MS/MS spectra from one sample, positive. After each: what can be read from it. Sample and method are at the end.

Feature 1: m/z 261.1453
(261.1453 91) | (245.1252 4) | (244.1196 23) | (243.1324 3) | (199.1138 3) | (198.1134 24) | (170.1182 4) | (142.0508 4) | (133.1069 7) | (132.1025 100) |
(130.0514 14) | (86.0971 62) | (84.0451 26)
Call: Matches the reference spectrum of gamma-Glutamylleucine. Formula C11H20N2O5, ion [M+H]+, structure CC(C)CC(N=C(O)CCC(N)C(=O)O)C(=O)O. Stereochemistry is not determined. (Organic acids and derivatives > Carboxylic acids and derivatives). Observed at 3.2 min.

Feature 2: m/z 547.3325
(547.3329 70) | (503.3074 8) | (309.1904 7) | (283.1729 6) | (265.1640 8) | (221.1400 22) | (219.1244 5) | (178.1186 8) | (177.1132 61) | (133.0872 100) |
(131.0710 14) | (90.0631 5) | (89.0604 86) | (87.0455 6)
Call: Ion formula C24H51O13+; adduct and structure open. Confidence 0.99. Observed at 4.3 min.

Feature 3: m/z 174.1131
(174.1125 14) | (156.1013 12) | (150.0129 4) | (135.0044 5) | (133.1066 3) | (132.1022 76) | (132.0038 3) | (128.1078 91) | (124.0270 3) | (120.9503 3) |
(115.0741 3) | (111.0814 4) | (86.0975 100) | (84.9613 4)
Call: Fragment formulas: 132.1022 C6H14NO2+, 128.1078 C7H14NO+, 86.0975 C5H12N+. [M+H]+, C8H15NO3, C(CC(C)C)(NC(C)=O)C(=O)O, N-acetyl-l-leucine [level 2] Ambiguous: N-Acetyl-D-allo-isoleucine (CCC(C)C(NC(C)=O)C(=O)O) fits too. Class: Carboxylic acids and derivatives. Observed at 3.8 min.

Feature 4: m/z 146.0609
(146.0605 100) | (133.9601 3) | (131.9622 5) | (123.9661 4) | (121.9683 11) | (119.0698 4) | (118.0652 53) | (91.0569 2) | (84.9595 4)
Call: Ion formula C9H8NO+; adduct and structure open. Confidence 0.92. Observed at 4.3 min.

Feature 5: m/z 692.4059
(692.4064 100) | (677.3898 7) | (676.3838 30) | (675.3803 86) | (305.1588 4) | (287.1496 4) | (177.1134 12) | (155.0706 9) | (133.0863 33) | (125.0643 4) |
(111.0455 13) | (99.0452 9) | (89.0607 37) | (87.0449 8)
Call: C30H62NO16+; most likely C30H58O16 as [M+NH4]+. No structure assigned. Confidence 0.92. Observed at 4.4 min.
Structure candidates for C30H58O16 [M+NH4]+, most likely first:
0.08 OCCOCCOCCOCCOCCOCCOC1COC2C(OCCOCCOCCOCCOCCOCCO)COC12 (in silico)
0.04 O=C(O)CCCCC(=O)OCCOCCOCCOCCOCCOCCOCCOCCOCCOCCOCCOCCO
0.03 O=C(CCCCC(=O)OCCOCCOCCOCCOCCOCCO)OCCOCCOCCOCCOCCOCCO (in silico)
0.85 not listed

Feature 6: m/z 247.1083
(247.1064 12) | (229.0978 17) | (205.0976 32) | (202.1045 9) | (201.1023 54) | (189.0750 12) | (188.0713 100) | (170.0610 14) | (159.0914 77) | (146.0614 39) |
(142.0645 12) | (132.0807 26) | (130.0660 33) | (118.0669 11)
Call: The precursor loses CH2O2 (formic acid (or H2O + CO)) to 201.1023. Putatively N-Acetyltryptophan (C13H14N2O3, [M+H]+): CC(O)=NC(Cc1c[nH]c2ccccc12)C(=O)O. Observed at 4.2 min.

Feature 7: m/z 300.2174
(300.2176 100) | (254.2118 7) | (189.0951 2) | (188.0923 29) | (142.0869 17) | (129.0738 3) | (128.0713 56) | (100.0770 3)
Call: Fragments: 254.2118 C15H28NO2+, 188.0923 C8H14NO4+, 142.0869 C7H12NO2+, 128.0713 C6H10NO2+, 100.0770 C5H10NO+. C16H30NO4+; most likely C16H29NO4 as [M+H]+. No structure assigned. Class: Carboxylic acids and derivatives. Confidence 0.99. Observed at 5.8 min.
Structure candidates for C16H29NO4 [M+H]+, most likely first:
0.16 4-(2-ethylhexoxy)-4-oxo-2-pyrrolidin-1-ylbutanoic acid, CCCCC(CC)COC(=O)CC(C(=O)O)N1CCCC1
0.08 CCCCC(CC)COC(=O)CCN1CCCC1C(=O)O (in silico)
0.76 not listed

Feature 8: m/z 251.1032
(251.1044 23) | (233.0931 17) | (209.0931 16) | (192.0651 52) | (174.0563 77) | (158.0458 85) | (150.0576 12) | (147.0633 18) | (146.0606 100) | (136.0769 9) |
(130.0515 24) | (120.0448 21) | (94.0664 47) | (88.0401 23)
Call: Level 3: C12H14N2O4 | [M+H]+ | CC(=O)NC(CC(=O)c1ccccc1N)C(=O)O or isomer. Observed at 3.9 min.

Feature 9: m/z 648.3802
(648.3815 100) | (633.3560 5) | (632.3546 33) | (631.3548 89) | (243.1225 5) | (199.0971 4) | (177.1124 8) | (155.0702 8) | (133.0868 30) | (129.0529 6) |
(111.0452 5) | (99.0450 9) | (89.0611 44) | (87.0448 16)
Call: Peaks explained: 631.3548 C28H55O15+, 89.0611 C4H9O2+. Ion formula C28H58NO15+; adduct and structure open. Confidence 0.96. Observed at 4.3 min.

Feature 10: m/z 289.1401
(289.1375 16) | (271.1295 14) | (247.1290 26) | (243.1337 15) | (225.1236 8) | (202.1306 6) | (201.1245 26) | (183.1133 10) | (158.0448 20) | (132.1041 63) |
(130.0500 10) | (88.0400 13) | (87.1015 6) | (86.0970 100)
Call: Assigned ions: 247.1290 C10H19N2O5+, 201.1245 C9H17N2O3+, 158.0448 C6H8NO4+, 86.0970 C5H12N+. C12H21N2O6+; most likely C12H20N2O6 as [M+H]+. No structure assigned. Class: Carboxylic acids and derivatives. Confidence 0.96. Observed at 3.6 min.

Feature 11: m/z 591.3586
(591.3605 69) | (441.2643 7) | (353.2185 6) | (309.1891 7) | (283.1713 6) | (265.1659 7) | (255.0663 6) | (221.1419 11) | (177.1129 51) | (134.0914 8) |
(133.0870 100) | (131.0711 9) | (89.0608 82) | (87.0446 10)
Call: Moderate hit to HO-PEG13-OH, O(CCOCCOCCOCCOCCOCCO)CCOCCOCCOCCOCCOCCOCCO; C26H54O14 as [M+H]+. The formula is firmer than the structure. Observed at 4.4 min.

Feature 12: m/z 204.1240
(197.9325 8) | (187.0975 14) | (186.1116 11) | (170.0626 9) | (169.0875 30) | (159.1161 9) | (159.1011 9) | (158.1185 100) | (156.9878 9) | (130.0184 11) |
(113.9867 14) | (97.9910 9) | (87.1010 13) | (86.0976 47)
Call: Ion formula C9H18NO4+; adduct and structure open. Class: Carboxylic acids and derivatives. Confidence 0.95. Observed at 4.0 min.

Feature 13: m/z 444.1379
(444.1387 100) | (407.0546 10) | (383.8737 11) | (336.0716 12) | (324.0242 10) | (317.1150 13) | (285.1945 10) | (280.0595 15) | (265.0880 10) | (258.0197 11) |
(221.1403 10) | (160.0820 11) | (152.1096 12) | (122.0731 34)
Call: Unknown. Observed at 3.2 min.

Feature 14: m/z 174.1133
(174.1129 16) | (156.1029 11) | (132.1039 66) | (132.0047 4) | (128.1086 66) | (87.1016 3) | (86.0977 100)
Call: Level 2: N-acetyl-l-leucine | C8H15NO3 | [M+H]+ | C(C)(=O)NC(CC(C)C)C(=O)O Could also be N-Acetyl-D-allo-isoleucine (CCC(C)C(NC(C)=O)C(=O)O). (Carboxylic acids and derivatives). Observed at 3.8 min.

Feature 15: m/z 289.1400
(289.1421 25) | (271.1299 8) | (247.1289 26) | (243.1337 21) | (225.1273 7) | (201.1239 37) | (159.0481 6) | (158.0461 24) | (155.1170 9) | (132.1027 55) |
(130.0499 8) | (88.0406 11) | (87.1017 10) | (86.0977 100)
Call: C12H21N2O6+; most likely C12H20N2O6 as [M+H]+. No structure assigned. Confidence 0.96. Observed at 3.6 min.

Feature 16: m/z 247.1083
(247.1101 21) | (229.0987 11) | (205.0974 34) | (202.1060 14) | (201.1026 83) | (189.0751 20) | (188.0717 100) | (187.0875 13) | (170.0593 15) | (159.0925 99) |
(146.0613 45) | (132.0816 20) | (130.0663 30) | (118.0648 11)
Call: Losses: CH2O2 (formic acid (or H2O + CO)) to 201.1026. Marker ions: 159.0925 tryptophan immonium. [M+H]+, C13H14N2O3, CC(O)=NC(Cc1c[nH]c2ccccc12)C(=O)O, N-Acetyltryptophan [level 2]. Observed at 4.2 min.

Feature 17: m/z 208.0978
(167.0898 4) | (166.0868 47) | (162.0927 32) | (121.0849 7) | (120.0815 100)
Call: Level 2: N-acetylphenylalanine | C11H13NO3 | [M+H]+ | CC(=O)NC(Cc1ccccc1)C(=O)O. Class: Carboxylic acids and derivatives. Observed at 4.0 min.

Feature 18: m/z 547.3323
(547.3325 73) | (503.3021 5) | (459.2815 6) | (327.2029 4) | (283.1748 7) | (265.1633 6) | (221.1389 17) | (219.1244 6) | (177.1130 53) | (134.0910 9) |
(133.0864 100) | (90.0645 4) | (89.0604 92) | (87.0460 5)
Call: Ion formula C24H51O13+; adduct and structure open. Class: Organooxygen compounds. Confidence 0.99. Observed at 4.3 min.

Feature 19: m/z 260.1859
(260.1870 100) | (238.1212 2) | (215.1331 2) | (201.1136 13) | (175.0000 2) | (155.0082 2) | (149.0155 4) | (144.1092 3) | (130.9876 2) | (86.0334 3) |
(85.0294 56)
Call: Ion formula C13H26NO4+; adduct and structure open. Confidence 1.00. Observed at 4.1 min.

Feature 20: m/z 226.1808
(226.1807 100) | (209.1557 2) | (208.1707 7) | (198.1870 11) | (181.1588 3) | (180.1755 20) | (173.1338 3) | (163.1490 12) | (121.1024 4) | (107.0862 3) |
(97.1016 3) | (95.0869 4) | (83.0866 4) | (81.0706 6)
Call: Ion formula C13H24NO2+; adduct and structure open. Confidence 1.00. Observed at 5.9 min.

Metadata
Species: Mus musculus
MS platform: maXis 4G
Preparation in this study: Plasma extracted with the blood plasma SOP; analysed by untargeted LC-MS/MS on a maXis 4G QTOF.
Group: germ-free mouse
Title: Nobel twin study blood plasma
MassIVE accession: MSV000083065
